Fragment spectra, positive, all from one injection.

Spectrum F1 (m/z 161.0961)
63.9880 = 5,
75.9569 = 5,
91.0536 = 10 C7H7+,
104.8926 = 5,
105.0693 = 39 C8H9+,
119.0848 = 11 C9H11+,
120.0381 = 6,
124.8701 = 6,
124.9553 = 6,
133.0639 = 49 C9H9O+,
133.1004 = 63,
136.1681 = 5,
143.0848 = 16 C11H11+,
146.0716 = 15 C10H10O+•,
161.0952 = 1000 C11H13O+ precursor
-> Ion formula C11H13O+; adduct and structure open. RT = 0.1 min

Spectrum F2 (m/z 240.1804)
89.0590 = 230 C4H9O2+,
107.0697 = 49 C4H11O3+,
133.0852 = 289,
151.0960 = 50 C6H15O4+,
177.1116 = 70 C8H17O4+,
194.0799 = 37,
195.1218 = 1000 C8H19O5+,
222.0741 = 48,
222.1100 = 44
-> C10H26NO5+; most likely C10H22O5 as [M+NH4]+. No structure assigned. Class: Organooxygen compounds. RT = 1.5 min.
Possible structures for C10H22O5 [M+NH4]+ (probability): 3,6,9,12-Tetraoxatetradecan-1-ol, CCOCCOCCOCCOCCO, p=43%; none of these, p=57%

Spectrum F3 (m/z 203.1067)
78.8715 = 11,
90.0742 = 11,
119.0857 = 11 C9H11+,
131.0846 = 10,
147.0802 = 21 C10H11O+,
157.1016 = 42,
161.0585 = 12 C10H9O2+,
161.0953 = 273 C11H13O+,
175.0388 = 20,
175.0752 = 57 C11H11O2+,
175.1109 = 89 C12H15O+,
185.0606 = 21,
185.0948 = 13 C13H13O+,
185.1340 = 13,
203.1057 = 1000 C13H15O2+ precursor
-> Ion formula C13H15O2+; adduct and structure open. RT = 0.3 min

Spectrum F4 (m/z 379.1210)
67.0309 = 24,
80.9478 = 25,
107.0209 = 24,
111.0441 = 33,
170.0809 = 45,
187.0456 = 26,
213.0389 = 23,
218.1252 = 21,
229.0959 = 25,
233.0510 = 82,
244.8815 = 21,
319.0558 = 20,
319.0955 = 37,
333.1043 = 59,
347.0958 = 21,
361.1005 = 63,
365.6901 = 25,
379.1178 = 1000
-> Not annotated. RT = 0.9 min

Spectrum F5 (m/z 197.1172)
53.0381 = 36,
59.9928 = 31,
107.0852 = 58 C8H11+,
123.0434 = 56 C7H7O2+,
128.0690 = 40,
133.1006 = 70,
135.1162 = 209 C10H15+,
137.0591 = 76 C8H9O2+,
151.0387 = 42,
151.0751 = 93 C9H11O2+,
151.1121 = 57 C10H15O+,
155.0695 = 67,
161.0955 = 102 C11H13O+,
179.1059 = 467 C11H15O2+,
197.1164 = 1000 C11H17O3+ precursor
-> Level 3: C11H16O3 | [M+H]+ | Loliolide or isomer | CC1(C)CC(O)CC2(C)OC(=O)C=C12. Belongs to Organoheterocyclic compounds / Benzofurans. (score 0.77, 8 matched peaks). RT = 0.3 min

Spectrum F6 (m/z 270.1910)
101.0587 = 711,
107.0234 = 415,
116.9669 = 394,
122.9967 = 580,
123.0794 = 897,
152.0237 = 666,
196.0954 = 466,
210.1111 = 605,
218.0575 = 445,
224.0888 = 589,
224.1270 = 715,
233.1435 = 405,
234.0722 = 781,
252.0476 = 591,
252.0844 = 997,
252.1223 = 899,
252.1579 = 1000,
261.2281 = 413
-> Unassigned. RT = 1.2 min

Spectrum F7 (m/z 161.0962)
64.9374 = 5,
105.0693 = 34 C8H9+,
115.0533 = 9 C9H7+,
119.0844 = 13 C9H11+,
124.1353 = 6,
133.0638 = 42 C9H9O+,
133.1004 = 58,
143.0841 = 15 C11H11+,
146.0712 = 13 C10H10O+•,
161.0953 = 1000 C11H13O+ precursor
-> Ion formula C11H13O+; adduct and structure open. Possibly formed in the source. RT = 0.4 min

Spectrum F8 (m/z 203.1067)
53.0012 = 9,
54.0129 = 10,
67.0858 = 10,
67.9919 = 10,
87.9091 = 11,
111.9876 = 11,
147.0802 = 21 C10H11O+,
157.0633 = 11 C11H9O+,
157.1006 = 40 C12H13+,
159.0790 = 20 C11H11O+,
161.0582 = 11 C10H9O2+,
161.0953 = 285 C11H13O+,
161.1317 = 12,
175.0740 = 52 C11H11O2+,
175.1110 = 110 C12H15O+,
185.0960 = 23 C13H13O+,
194.1393 = 12,
203.1055 = 1000 C13H15O2+ precursor
-> Ion formula C13H15O2+; adduct and structure open. RT = 0.3 min

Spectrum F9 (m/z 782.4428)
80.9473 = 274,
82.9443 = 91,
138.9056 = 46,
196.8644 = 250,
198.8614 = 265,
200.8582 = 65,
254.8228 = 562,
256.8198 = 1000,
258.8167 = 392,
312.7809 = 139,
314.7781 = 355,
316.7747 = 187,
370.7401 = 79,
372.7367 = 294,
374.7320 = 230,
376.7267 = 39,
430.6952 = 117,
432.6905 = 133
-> No annotation. RT = 0.6 min

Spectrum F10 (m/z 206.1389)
86.0958 = 1000 C5H12N+,
103.0383 = 85 C4H7O3+,
188.1275 = 57 C9H18NO3+,
206.1376 = 99 C9H20NO4+ precursor
-> Ion formula C9H20NO4+; adduct and structure open. RT = 1.1 min

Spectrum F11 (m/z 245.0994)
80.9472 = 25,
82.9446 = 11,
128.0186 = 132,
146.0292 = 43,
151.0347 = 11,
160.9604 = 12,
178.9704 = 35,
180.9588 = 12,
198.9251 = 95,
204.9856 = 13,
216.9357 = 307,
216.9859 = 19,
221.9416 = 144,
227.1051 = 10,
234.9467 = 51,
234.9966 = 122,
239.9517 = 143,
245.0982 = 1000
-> Unassigned. RT = 0.8 min

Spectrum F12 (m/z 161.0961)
70.9940 = 6,
72.0187 = 6,
105.0691 = 34 C8H9+,
119.0850 = 13 C9H11+,
133.0640 = 33 C9H9O+,
133.1004 = 57,
143.0847 = 12 C11H11+,
146.0720 = 16 C10H10O+•,
147.9971 = 6,
152.0235 = 5,
161.0953 = 1000 C11H13O+ precursor
-> Ion formula C11H13O+; adduct and structure open. Possibly formed in the source. RT = 0.2 min

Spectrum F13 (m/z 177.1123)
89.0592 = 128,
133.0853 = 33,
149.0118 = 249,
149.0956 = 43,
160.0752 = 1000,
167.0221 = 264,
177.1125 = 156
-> Unassigned. RT = 1.6 min

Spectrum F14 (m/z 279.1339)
70.0647 = 24 C4H8N+,
114.0540 = 22,
116.0699 = 548 C5H10NO2+,
120.0800 = 87 C8H10N+,
132.0649 = 109 C5H10NO3+,
136.0750 = 593 C8H10NO+,
147.0435 = 23,
207.0527 = 39,
215.1378 = 43,
233.0687 = 128,
233.0912 = 18,
233.1289 = 23,
251.0793 = 128,
261.0881 = 27,
261.1228 = 74 C14H17N2O3+,
262.1059 = 39 C14H16NO4+,
279.1329 = 1000 C14H19N2O4+ precursor
-> C14H19N2O4+; most likely C14H18N2O4 as [M+H]+. No structure assigned. Class: Carboxylic acids and derivatives. RT = 1.6 min.
Possible structures for C14H18N2O4 [M+H]+ (probability): tyrosyl-proline, NC(Cc1ccc(O)cc1)C(=O)N1CCCC1C(=O)O, p=30%; none of these, p=70%

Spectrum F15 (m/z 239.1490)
89.0591 = 1000 C4H9O2+,
107.0696 = 86 C4H11O3+,
133.0853 = 677,
151.0958 = 72 C6H15O4+,
177.1115 = 75 C8H17O4+,
195.1224 = 46 C8H19O5+
-> Ion formula C10H23O6+; adduct and structure open. Class: Organooxygen compounds. Possibly formed in the source. RT = 1.8 min

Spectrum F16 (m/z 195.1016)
89.0592 = 136,
93.0691 = 50 C7H9+,
105.0588 = 41,
121.0647 = 63 C8H9O+,
125.0596 = 41 C7H9O2+,
133.0859 = 79,
135.0434 = 46 C8H7O2+,
135.0808 = 118 C9H11O+,
139.0763 = 59,
149.0594 = 96 C9H9O2+,
149.0952 = 205 C10H13O+,
153.0544 = 66 C8H9O3+,
153.0908 = 87 C9H13O2+,
167.0705 = 109 C9H11O3+,
167.1075 = 56,
177.0545 = 117,
177.0905 = 284 C11H13O2+,
195.1017 = 1000 C11H15O3+ precursor
-> C11H15O3+; most likely C11H14O3 as [M+H]+. No structure assigned. RT = 0.6 min

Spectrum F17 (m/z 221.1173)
111.0794 = 19 C7H11O+,
121.0641 = 26 C8H9O+,
137.0588 = 27 C8H9O2+,
147.0794 = 27 C10H11O+,
161.0586 = 28 C10H9O2+,
161.0950 = 35 C11H13O+,
165.0540 = 407 C9H9O3+,
165.0903 = 17 C10H13O2+,
175.0744 = 37 C11H11O2+,
175.1104 = 36 C12H15O+,
179.0689 = 24 C10H11O3+,
179.1060 = 339 C11H15O2+,
193.0846 = 34 C11H13O3+,
193.1212 = 36 C12H17O2+,
203.0693 = 18,
203.1055 = 64 C13H15O2+,
221.1160 = 1000 C13H17O3+ precursor
-> Ion formula C13H17O3+; adduct and structure open. RT = 0.1 min

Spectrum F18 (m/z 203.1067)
67.9340 = 10,
119.0853 = 17 C9H11+,
124.0032 = 12,
133.1009 = 18,
144.0931 = 13,
147.0800 = 25 C10H11O+,
157.1005 = 25 C12H13+,
159.1156 = 22 C12H15+,
161.0956 = 268 C11H13O+,
175.0386 = 21,
175.0741 = 43 C11H11O2+,
175.1111 = 102 C12H15O+,
185.0585 = 16,
185.0945 = 23 C13H13O+,
203.1059 = 1000 C13H15O2+ precursor
-> Ion formula C13H15O2+; adduct and structure open. RT = 0.5 min

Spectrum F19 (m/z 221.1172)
82.0440 = 13,
121.0638 = 35 C8H9O+,
133.1007 = 21,
137.0588 = 26 C8H9O2+,
161.0589 = 15,
161.0953 = 42 C11H13O+,
165.0540 = 423 C9H9O3+,
175.0748 = 41 C11H11O2+,
175.1117 = 40 C12H15O+,
175.1474 = 26,
177.0905 = 18 C11H13O2+,
179.1059 = 312 C11H15O2+,
193.0852 = 29 C11H13O3+,
193.1216 = 34 C12H17O2+,
193.1585 = 18,
203.0696 = 28,
203.1060 = 84 C13H15O2+,
221.1160 = 1000 C13H17O3+ precursor
-> Ion formula C13H17O3+; adduct and structure open. RT = 0.2 min

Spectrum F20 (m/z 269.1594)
57.0331 = 105 C3H5O+,
59.0487 = 30,
87.0436 = 38,
89.0591 = 701 C4H9O2+,
101.0591 = 1000 C5H9O2+,
107.0697 = 179 C4H11O3+,
119.0697 = 87 C5H11O3+,
133.0853 = 305,
145.0853 = 350 C7H13O3+,
151.0958 = 263 C6H15O4+,
163.0958 = 261 C7H15O4+,
207.1221 = 84 C9H19O5+,
225.1328 = 42 C9H21O6+,
251.1040 = 34
-> C11H25O7+; most likely C11H24O7 as [M+H]+. No structure assigned. Class: Glycerolipids. RT = 1.8 min.
Possible structures for C11H24O7 [M+H]+ (probability): 1,3-bis[2-(2-hydroxyethoxy)ethoxy]propan-2-ol, OCCOCCOCC(O)COCCOCCO, p=15%; OCCOCCOCCOCC(O)COCCO (in silico), p=8%; OCCOCCOCCOCCOCC(O)CO, p=8%; 2-[2-[1,3-bis(2-hydroxyethoxy)propan-2-yloxy]ethoxy]ethanol, OCCOCCOC(COCCO)COCCO, p=4%; none of these, p=65%

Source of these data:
Source given for the study: environmental samples
Acquired on: LTQ Orbitrap Elite
This injection: material: seawater or river water, PPL solid-phase extract
Project: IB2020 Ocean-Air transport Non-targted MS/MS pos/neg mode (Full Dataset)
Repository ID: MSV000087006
